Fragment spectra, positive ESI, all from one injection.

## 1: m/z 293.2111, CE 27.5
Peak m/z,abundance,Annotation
55.0552,446,C4H7+
67.0551,430,C5H7+
69.0707,293,C5H9+
79.0549,603,C6H7+
81.0342,267,C5H5O+
81.0706,507,C6H9+
91.0549,430,C7H7+
93.0704,392,C7H9+
95.0860,328,C7H11+
103.0546,275,C8H7+
105.0704,555,C8H9+
107.0860,999,C8H11+
119.0858,239,C9H11+
131.0493,709,C9H7O+
133.1014,251,C10H13+
149.0963,238,C10H13O+
275.2009,925,C18H27O2+ loss of H2O
293.2112,807,C18H29O3+ precursor
ID: The ion is C18H29O3+. Likely class: Fatty Acyls.

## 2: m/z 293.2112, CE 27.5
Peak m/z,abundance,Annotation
55.0552,226,C4H7+
67.0551,365,C5H7+
69.0708,197,C5H9+
79.0550,400,C6H7+
81.0706,999,C6H9+
83.0862,215,C6H11+
91.0549,292,C7H7+
93.0705,276,C7H9+
95.0496,186,C6H7O+
95.0862,228,C7H11+
105.0704,270,C8H9+
107.0860,197,C8H11+
109.0652,428,C7H9O+
119.0859,215,C9H11+
133.1017,186,C10H13+
147.1171,186,C11H15+
275.2006,605,C18H27O2+ loss of H2O
293.2112,434,C18H29O3+ precursor
ID: The ion is C18H29O3+. Likely class: Fatty Acyls.

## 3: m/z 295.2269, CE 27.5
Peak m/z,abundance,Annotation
55.0188,726,C3H3O+
55.0551,435,C4H7+
67.0551,498,C5H7+
69.0708,319,C5H9+
79.0550,301,C6H7+
81.0706,559,C6H9+
83.0863,325,C6H11+
91.0549,341,C7H7+
93.0705,387,C7H9+
95.0861,364,C7H11+
97.0653,242,C6H9O+
105.0703,243,C8H9+
111.0809,791,C7H11O+
133.1015,226,C10H13+
151.1119,245,C10H15O+
165.1275,271,C11H17O+
277.2164,999,C18H29O2+ loss of H2O
295.2268,724,C18H31O3+ precursor
ID: The ion is C18H31O3+.

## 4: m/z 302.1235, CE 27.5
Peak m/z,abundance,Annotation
67.0550,394,C5H7+
69.0343,166,C4H5O+
69.0707,100,C5H9+
72.0816,79,C4H10N+
81.0341,58,C5H5O+
84.0814,63,C5H10N+
85.0291,430,C4H5O2+
86.0971,60,C5H12N+
95.0497,558,C6H7O+
97.0289,422,C5H5O2+
109.0289,92,C6H5O2+
112.0761,410,C6H10NO+
127.0391,78,C6H7O3+
140.0706,999,C7H10NO2+
154.0860,64,C8H12NO2+
182.0813,727,C9H12NO3+
206.0814,147,C11H12NO3+ loss of C2H8O4
248.0916,97,C13H14NO4+ loss of 3 H2O
ID: The ion is C13H20NO7+.

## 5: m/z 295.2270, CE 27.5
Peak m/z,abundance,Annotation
55.0188,431,C3H3O+
55.0552,527,C4H7+
67.0551,792,C5H7+
69.0707,470,C5H9+
71.0864,304,C5H11+
79.0549,443,C6H7+
81.0706,815,C6H9+
83.0863,327,C6H11+
91.0549,472,C7H7+
93.0705,548,C7H9+
95.0861,478,C7H11+
105.0704,314,C8H9+
107.0860,353,C8H11+
111.0809,446,C7H11O+
151.1122,292,C10H15O+
165.1277,295,C11H17O+
277.2166,999,C18H29O2+ loss of H2O
295.2271,641,C18H31O3+ precursor
ID: The ion is C18H31O3+.

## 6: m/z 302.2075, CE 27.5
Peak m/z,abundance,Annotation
55.0551,66,C4H7+
70.0661,30,
72.0816,999,C4H10N+
84.0815,20,
85.0291,26,
86.0971,296,C5H12N+
132.1021,63,C6H14NO2+
143.1180,624,C7H15N2O+
157.1338,92,C8H17N2O+
171.1130,260,C8H15N2O2+
182.0819,27,
185.1286,40,C9H17N2O2+
231.1701,30,
ID: Ion C14H28N3O4+, likely [M+H]+ of C14H27N3O4; structure open.
Chance of each structure for C14H27N3O4 [M+H]+: Ala-Val-Ile, CCC(C)C(NC(=O)C(NC(=O)C(C)N)C(C)C)C(=O)O: 18% | Ala-Val-Leu, CC(C)CC(NC(=O)C(NC(=O)C(C)N)C(C)C)C(=O)O: 12% | something else: 70%

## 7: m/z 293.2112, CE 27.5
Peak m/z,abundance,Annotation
55.0551,307,C4H7+
67.0551,533,C5H7+
69.0707,204,C5H9+
79.0550,477,C6H7+
81.0706,999,C6H9+
91.0548,349,C7H7+
93.0704,301,C7H9+
95.0499,234,C6H7O+
95.0862,340,C7H11+
105.0704,358,C8H9+
107.0860,248,C8H11+
109.0653,282,C7H9O+
109.1016,223,C8H13+
119.0859,313,C9H11+
133.1012,276,C10H13+
147.1167,202,C11H15+
275.2008,648,C18H27O2+ loss of H2O
293.2113,786,C18H29O3+ precursor
ID: The ion is C18H29O3+. Likely class: Fatty Acyls.

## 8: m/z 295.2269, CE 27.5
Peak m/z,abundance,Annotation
57.0344,357,C3H5O+
67.0551,525,C5H7+
69.0708,190,C5H9+
79.0550,362,C6H7+
81.0706,999,C6H9+
83.0862,189,C6H11+
91.0549,204,C7H7+
93.0705,492,C7H9+
95.0861,761,C7H11+
105.0702,204,C8H9+
107.0861,359,C8H11+
109.1017,293,C8H13+
119.0858,173,C9H11+
121.1013,334,C9H13+
135.1173,230,C10H15+
145.1015,181,C11H13+
187.1485,233,
277.2166,545,C18H29O2+ loss of H2O
ID: The ion is C18H31O3+.

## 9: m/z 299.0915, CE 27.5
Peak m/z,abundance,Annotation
68.9979,254,C3HO2+
133.0651,155,C9H9O+
145.0650,200,C10H9O+
171.0442,84,C11H7O2+
173.0598,49,C11H9O2+
201.0912,139,C13H13O2+ loss of C4H2O3
213.0547,268,C13H9O3+ loss of C4H6O2
227.0704,155,C14H11O3+ loss of C3H4O2
237.1276,101,
239.1429,65,
241.0497,639,C14H9O4+ loss of C3H6O
255.1382,141,
256.0731,559,C15H12O4+•
269.0445,115,C15H9O5+ loss of C2H6
271.0966,907,C16H15O4+ loss of CO
281.1537,51,
284.0692,69,
299.0915,999,C17H15O5+ precursor
ID: Formula only (level 4): C17H14O5, [M+H]+.

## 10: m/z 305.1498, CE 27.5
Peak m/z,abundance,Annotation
108.0812,187,C7H10N+
110.0604,71,C6H8NO+
120.0810,103,C8H10N+
124.0760,93,C7H10NO+
136.0758,999,C8H10NO+
142.0864,109,C7H12NO2+
146.0602,73,C9H8NO+
148.0758,75,C9H10NO+
164.0707,390,C9H10NO2+
173.1076,63,C11H13N2+
213.1027,75,C13H13N2O+ loss of C3H8O3
226.1102,111,C14H14N2O+•
241.0969,66,
241.1335,266,C15H17N2O+ loss of CH2O2 + H2O
259.1443,294,C15H19N2O2+ loss of CH2O2
269.1285,420,C16H17N2O2+ loss of 2 H2O
287.1391,423,C16H19N2O3+ loss of H2O
305.1495,848,C16H21N2O4+ precursor
ID: Ion C16H21N2O4+, likely [M+H]+ of C16H20N2O4; structure open.

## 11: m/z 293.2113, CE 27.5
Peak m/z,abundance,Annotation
55.0552,493,C4H7+
67.0551,413,C5H7+
79.0550,583,C6H7+
81.0706,487,C6H9+
83.0862,328,C6H11+
91.0549,280,C7H7+
93.0705,415,C7H9+
95.0497,611,C6H7O+
95.0862,278,C7H11+
97.1018,302,C7H13+
105.0704,390,C8H9+
107.0860,679,C8H11+
119.0860,234,C9H11+
125.0964,268,C8H13O+
133.1014,252,C10H13+
149.0963,565,C10H13O+
275.2008,999,C18H27O2+ loss of H2O
293.2112,500,C18H29O3+ precursor
ID: The ion is C18H29O3+. Likely class: Fatty Acyls.

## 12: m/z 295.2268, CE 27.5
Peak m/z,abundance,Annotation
55.0551,380,C4H7+
67.0551,783,C5H7+
69.0707,368,C5H9+
71.0864,361,C5H11+
79.0550,557,C6H7+
81.0342,217,C5H5O+
81.0706,566,C6H9+
91.0548,250,C7H7+
93.0704,537,C7H9+
95.0496,234,C6H7O+
95.0861,335,C7H11+
99.0808,378,C6H11O+
105.0703,249,C8H9+
107.0860,311,C8H11+
109.1015,240,C8H13+
151.1120,347,C10H15O+
277.2166,999,C18H29O2+ loss of H2O
295.2270,997,C18H31O3+ precursor
ID: The ion is C18H31O3+.

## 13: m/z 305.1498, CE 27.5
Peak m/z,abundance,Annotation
108.0813,171,C7H10N+
110.0603,62,C6H8NO+
118.0654,79,C8H8N+
119.0733,62,
120.0811,90,C8H10N+
124.0760,109,C7H10NO+
136.0759,999,C8H10NO+
142.0865,101,C7H12NO2+
146.0602,71,C9H8NO+
164.0708,377,C9H10NO2+
213.1027,79,C13H13N2O+ loss of C3H8O3
226.1099,113,C14H14N2O+•
241.0978,66,C14H13N2O2+ loss of C2H8O2
241.1337,244,C15H17N2O+ loss of CH2O2 + H2O
259.1442,262,C15H19N2O2+ loss of CH2O2
269.1286,422,C16H17N2O2+ loss of 2 H2O
287.1391,416,C16H19N2O3+ loss of H2O
305.1495,755,C16H21N2O4+ precursor
ID: Ion C16H21N2O4+, likely [M+H]+ of C16H20N2O4; structure open.

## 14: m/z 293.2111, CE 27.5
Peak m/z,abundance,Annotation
67.0551,277,C5H7+
69.0708,219,C5H9+
79.0549,240,C6H7+
81.0706,317,C6H9+
91.0548,202,C7H7+
93.0705,260,C7H9+
95.0861,183,C7H11+
105.0703,238,C8H9+
107.0860,143,C8H11+
109.0652,102,C7H9O+
119.0859,140,C9H11+
121.0652,104,C8H9O+
131.0858,136,C10H11+
133.1014,171,C10H13+
147.1169,108,C11H15+
257.1901,121,C18H25O+ loss of 2 H2O
275.2007,999,C18H27O2+ loss of H2O
293.2116,236,C18H29O3+ precursor
ID: Ion C18H29O3+, likely [M+H]+ of C18H28O3; structure open. Likely class: Fatty Acyls.

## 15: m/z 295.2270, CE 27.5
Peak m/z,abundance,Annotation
55.0187,452,C3H3O+
55.0551,629,C4H7+
67.0551,864,C5H7+
69.0707,438,C5H9+
79.0550,537,C6H7+
81.0706,820,C6H9+
83.0500,275,C5H7O+
83.0863,262,C6H11+
91.0549,452,C7H7+
93.0705,764,C7H9+
95.0862,589,C7H11+
105.0703,363,C8H9+
107.0859,416,C8H11+
109.1016,232,C8H13+
111.0811,433,C7H11O+
133.1012,332,C10H13+
277.2163,999,C18H29O2+ loss of H2O
295.2269,664,C18H31O3+ precursor
ID: The ion is C18H31O3+.

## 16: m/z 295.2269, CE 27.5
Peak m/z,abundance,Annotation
55.0552,551,C4H7+
67.0551,865,C5H7+
69.0707,505,C5H9+
79.0549,564,C6H7+
81.0706,999,C6H9+
83.0499,314,C5H7O+
83.0863,296,C6H11+
91.0549,457,C7H7+
93.0705,706,C7H9+
95.0860,632,C7H11+
105.0703,377,C8H9+
107.0860,397,C8H11+
109.1017,314,C8H13+
119.0857,253,C9H11+
121.1015,269,C9H13+
133.1017,250,C10H13+
277.2164,665,C18H29O2+ loss of H2O
295.2261,886,C18H31O3+ precursor
ID: The ion is C18H31O3+.

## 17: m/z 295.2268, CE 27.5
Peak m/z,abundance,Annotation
53.0393,212,C4H5+
55.0551,388,C4H7+
67.0552,691,C5H7+
69.0707,504,C5H9+
79.0549,539,C6H7+
81.0342,787,C5H5O+
81.0706,752,C6H9+
83.0497,225,C5H7O+
91.0548,333,C7H7+
93.0704,538,C7H9+
95.0497,503,C6H7O+
95.0860,409,C7H11+
105.0704,280,C8H9+
107.0859,333,C8H11+
109.1015,252,C8H13+
119.0856,269,C9H11+
151.1116,539,C10H15O+
277.2168,999,C18H29O2+ loss of H2O
ID: The ion is C18H31O3+.

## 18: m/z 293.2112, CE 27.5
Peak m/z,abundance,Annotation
55.0188,426,C3H3O+
55.0551,541,C4H7+
67.0551,812,C5H7+
69.0707,327,C5H9+
79.0550,595,C6H7+
81.0706,881,C6H9+
91.0549,496,C7H7+
93.0705,535,C7H9+
95.0498,551,C6H7O+
95.0861,589,C7H11+
105.0703,434,C8H9+
107.0860,408,C8H11+
109.1016,321,C8H13+
131.0494,396,C9H7O+
133.1015,378,C10H13+
137.0961,525,C9H13O+
275.2007,999,C18H27O2+ loss of H2O
293.2110,978,C18H29O3+ precursor
ID: The ion is C18H29O3+. Likely class: Fatty Acyls.

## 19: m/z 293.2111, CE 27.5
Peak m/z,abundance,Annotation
55.0552,360,C4H7+
67.0551,999,C5H7+
69.0707,244,C5H9+
79.0549,483,C6H7+
81.0706,992,C6H9+
83.0863,254,C6H11+
91.0549,336,C7H7+
93.0705,491,C7H9+
95.0861,770,C7H11+
105.0703,259,C8H9+
107.0860,377,C8H11+
109.1016,313,C8H13+
121.1016,254,C9H13+
131.0494,268,C9H7O+
149.0963,346,C10H13O+
163.1121,251,C11H15O+
275.2010,798,C18H27O2+ loss of H2O
293.2112,304,C18H29O3+ precursor
ID: The ion is C18H29O3+. Likely class: Fatty Acyls.

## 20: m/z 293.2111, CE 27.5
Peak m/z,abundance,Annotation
55.0552,260,C4H7+
67.0551,459,C5H7+
69.0707,274,C5H9+
79.0550,480,C6H7+
81.0706,999,C6H9+
91.0548,338,C7H7+
93.0704,313,C7H9+
95.0497,260,C6H7O+
95.0861,353,C7H11+
105.0703,354,C8H9+
107.0860,214,C8H11+
109.0652,307,C7H9O+
119.0860,333,C9H11+
123.0807,187,C8H11O+
133.1014,206,C10H13+
147.1171,217,C11H15+
275.2005,712,C18H27O2+ loss of H2O
293.2115,459,C18H29O3+ precursor
ID: The ion is C18H29O3+. Likely class: Fatty Acyls.

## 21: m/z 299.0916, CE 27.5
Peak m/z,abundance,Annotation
68.9979,104,C3HO2+
145.0650,76,C10H9O+
185.0594,20,
213.0548,165,C13H9O3+ loss of C4H6O2
215.0697,146,
227.0704,34,
239.0701,20,
241.0497,197,C14H9O4+ loss of C3H6O
255.0655,24,
256.0732,842,C15H12O4+•
271.0966,999,C16H15O4+ loss of CO
284.0674,20,
299.0915,826,C17H15O5+ precursor
ID: Ion C17H15O5+, likely [M+H]+ of C17H14O5; structure open.

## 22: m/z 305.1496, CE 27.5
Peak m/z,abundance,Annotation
81.0706,24,
91.0549,38,
93.0705,49,C7H9+
95.0497,27,
122.0604,44,C7H8NO+
124.0759,95,C7H10NO+
136.0758,999,C8H10NO+
152.0707,175,C8H10NO2+
164.0707,713,C9H10NO2+
170.0816,42,C8H12NO3+
182.0814,135,C9H12NO3+
287.1393,47,C16H19N2O3+ loss of H2O
ID: The ion is C16H21N2O4+. Likely class: Pyridines and derivatives.

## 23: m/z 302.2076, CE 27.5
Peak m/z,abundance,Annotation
70.0659,36,
72.0816,40,C4H10N+
84.0815,36,
86.0971,999,C5H12N+
129.1021,20,
137.0236,50,C7H5O3+
153.0184,56,C7H5O4+
165.0187,20,
189.1235,84,C8H17N2O3+
199.1806,285,C11H23N2O+
201.0555,21,
227.1754,89,C12H23N2O2+ loss of C2H5NO2
229.0498,49,
257.0447,31,
ID: Ion C14H28N3O4+, likely [M+H]+ of C14H27N3O4; structure open.

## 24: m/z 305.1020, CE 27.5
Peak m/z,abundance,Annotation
81.0705,67,C6H9+
103.0546,64,C8H7+
129.0548,210,C6H9O3+
149.0599,227,C9H9O2+
161.0963,63,C11H13O+
174.0678,112,C11H10O2+•
177.0548,218,C10H9O3+
187.0758,79,C12H11O2+
189.0911,208,C12H13O2+
201.0911,68,C13H13O2+
202.0626,79,
217.0861,113,C13H13O3+ loss of C3H4O3
227.0706,101,C14H11O3+ loss of C2H6O3
245.0810,999,C14H13O4+ loss of C2H4O2
259.0966,137,C15H15O4+ loss of CH2O2
273.0763,80,C15H13O5+ loss of CH4O
287.0915,643,C16H15O5+ loss of H2O
305.1020,396,C16H17O6+ precursor
ID: Ion C16H17O6+, likely [M+H]+ of C16H16O6; structure open.
Chance of each structure for C16H16O6 [M+H]+: CC=C1C(=O)OC23C=CC4C(C(=O)OC)=COC(OC12C)C43: 7% | COC1=CC(=O)OC(C=Cc2ccc3c(c2)OCO3)C1OC: 5% | something else: 88%

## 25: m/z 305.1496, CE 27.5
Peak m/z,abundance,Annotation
67.0552,29,
69.0709,32,
81.0706,68,C6H9+
91.0549,44,C7H7+
93.0705,75,C7H9+
95.0496,31,
95.0861,53,C7H11+
107.0860,27,
121.1011,31,
122.0603,43,C7H8NO+
123.1172,37,
124.0759,112,C7H10NO+
136.0758,999,C8H10NO+
152.0707,187,C8H10NO2+
164.0708,714,C9H10NO2+
170.0813,51,C8H12NO3+
182.0814,147,C9H12NO3+
287.1393,63,C16H19N2O3+ loss of H2O
ID: The ion is C16H21N2O4+. Likely class: Pyridines and derivatives.

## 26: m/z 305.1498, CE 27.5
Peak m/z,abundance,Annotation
67.0551,237,C5H7+
81.0706,491,C6H9+
93.0705,364,C7H9+
95.0861,381,C7H11+
107.0860,287,C8H11+
121.1015,293,C9H13+
123.1171,287,C9H15+
124.0759,248,C7H10NO+
136.0759,861,C8H10NO+
138.0914,590,C8H12NO+
155.0227,243,C6H5NO4+•
164.0709,999,C9H10NO2+
182.0813,397,C9H12NO3+
231.0555,403,
245.1289,442,C14H17N2O2+ loss of C2H4O2
259.0503,237,
287.1393,662,C16H19N2O3+ loss of H2O
305.1478,309,C16H21N2O4+ precursor
ID: Ion formula probably C16H21N2O4+.

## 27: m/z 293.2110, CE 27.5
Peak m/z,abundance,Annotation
55.0552,483,C4H7+
67.0551,613,C5H7+
69.0707,346,C5H9+
79.0550,545,C6H7+
81.0706,660,C6H9+
83.0861,254,C6H11+
91.0548,450,C7H7+
93.0705,465,C7H9+
95.0498,295,C6H7O+
95.0861,404,C7H11+
105.0704,383,C8H9+
107.0859,620,C8H11+
109.1016,239,C8H13+
119.0858,328,C9H11+
121.1015,247,C9H13+
133.1013,281,C10H13+
275.2006,999,C18H27O2+ loss of H2O
293.2110,536,C18H29O3+ precursor
ID: The ion is C18H29O3+. Likely class: Fatty Acyls.

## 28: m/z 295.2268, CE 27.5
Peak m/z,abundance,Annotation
55.0188,850,C3H3O+
55.0552,569,C4H7+
67.0551,543,C5H7+
69.0707,556,C5H9+
79.0550,397,C6H7+
81.0706,889,C6H9+
83.0861,324,C6H11+
91.0547,400,C7H7+
93.0705,438,C7H9+
95.0861,429,C7H11+
97.0653,999,C6H9O+
105.0703,313,C8H9+
107.0860,260,C8H11+
119.0857,273,C9H11+
121.1015,256,C9H13+
147.1168,518,C11H15+
277.2166,950,C18H29O2+ loss of H2O
295.2276,272,C18H31O3+ precursor
ID: Ion C18H31O3+, likely [M+H]+ of C18H30O3; structure open.

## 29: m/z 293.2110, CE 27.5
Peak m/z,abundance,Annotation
55.0552,197,C4H7+
57.0342,158,C3H5O+
67.0550,469,C5H7+
69.0705,131,C5H9+
79.0550,458,C6H7+
81.0706,999,C6H9+
91.0549,308,C7H7+
93.0705,342,C7H9+
95.0861,333,C7H11+
105.0703,212,C8H9+
109.0652,391,C7H9O+
119.0860,188,C9H11+
131.0493,165,C9H7O+
131.0854,177,C10H11+
133.1013,192,C10H13+
219.1744,737,C15H23O+ loss of C3H6O2
275.2008,508,C18H27O2+ loss of H2O
293.2116,370,C18H29O3+ precursor
ID: The ion is C18H29O3+.

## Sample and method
Study organism: Bletilla striata
MS platform: Q Exactive
Dataset: Reference metabolome of Bletilla striata, several tissues, redundant spectra removed
